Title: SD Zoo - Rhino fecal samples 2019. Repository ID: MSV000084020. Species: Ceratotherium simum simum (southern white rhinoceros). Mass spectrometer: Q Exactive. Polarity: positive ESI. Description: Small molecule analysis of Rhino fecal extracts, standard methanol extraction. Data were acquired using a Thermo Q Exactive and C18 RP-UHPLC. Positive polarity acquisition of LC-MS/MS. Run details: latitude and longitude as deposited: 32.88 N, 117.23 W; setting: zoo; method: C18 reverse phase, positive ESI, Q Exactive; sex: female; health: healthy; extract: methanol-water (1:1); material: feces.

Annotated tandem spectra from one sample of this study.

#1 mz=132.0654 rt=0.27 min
114.0914 5
114.0548 3
90.9034 4
90.0550 100 C3H8NO2+ (C2H2O lost)
87.0553 3
86.0603 4 C4H8NO+ (CH2O2 lost)
85.0842 3
85.0285 5 C4H5O2+ (CH5NO lost)
72.0811 4
72.0447 15 C3H6NO+ (C2H4O2 lost)
70.0655 4
59.0734 9
58.0656 12 C3H8N+ (C2H2O3 lost)
Identity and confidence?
C5H10NO3+; most likely C5H9NO3 as [M+H]+. No structure assigned. (p = 0.72).
Structure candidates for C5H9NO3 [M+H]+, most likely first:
  N-Acetyl-beta-alanine, CC(=O)NCCC(=O)O (0.20)
  N-acetylalanine, CC(=O)NC(C)C(=O)O (0.04)
  other (0.76)

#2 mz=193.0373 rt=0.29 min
193.0375 34 C7H10KN2O2+ (precursor)
189.0357 5
188.9248 37
187.9281 7
181.9218 3
179.9906 30
176.0923 5
174.9855 11
174.1479 5
174.1123 8
171.0440 4
170.9141 21
158.0812 9
156.9748 25
149.0477 100 C6H10KN2+ (CO2 lost)
135.0440 53
133.0650 8
131.0190 4
118.0857 3
116.0713 4
114.0913 3
101.0599 3
100.0757 3
94.0650 8 C6H8N+ (CH2KNO2 lost)
86.0604 3
74.0604 7 C3H8NO+ (C4H2KNO lost)
72.0812 6 C4H10N+ (C3KNO2 lost)
60.0562 4
60.0447 3
58.0657 22 C3H8N+ (C4H2KNO2 lost)
What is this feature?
C7H10KN2O2+; most likely C7H10N2O2 as [M+K]+. No structure assigned. This ion alone may not settle the call. (p = 0.92)

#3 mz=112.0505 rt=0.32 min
112.0505 100 C4H6N3O+ (precursor)
107.0009 3
106.0041 1
105.0034 1
102.0219 2
101.0252 1
96.0080 3
95.0604 2
95.0240 11 C4H3N2O+ (NH3 lost)
94.0400 1 C4H4N3+ (H2O lost)
88.9903 2
87.9934 1
86.9927 1
70.9800 1
70.9421 1
70.0654 1
70.0291 5 C3H4NO+ (CH2N2 lost)
69.0451 4 C3H5N2+ (HNCO lost)
56.9653 2
Which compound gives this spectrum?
C4H6N3O+; most likely C4H5N3O as [M+H]+. No structure assigned. Likely class: Diazines. (p = 0.97).
Structure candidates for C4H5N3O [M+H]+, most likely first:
  Cytosine, N=c1ccnc(O)[nH]1 (0.37)
  Isocytosine, Nc1nc(=O)cc[nH]1 (0.13)
  1,3-dihydro-1,3,5-triazepin-2-one, O=C1NC=CN=CN1 (0.05)
  other (0.45)
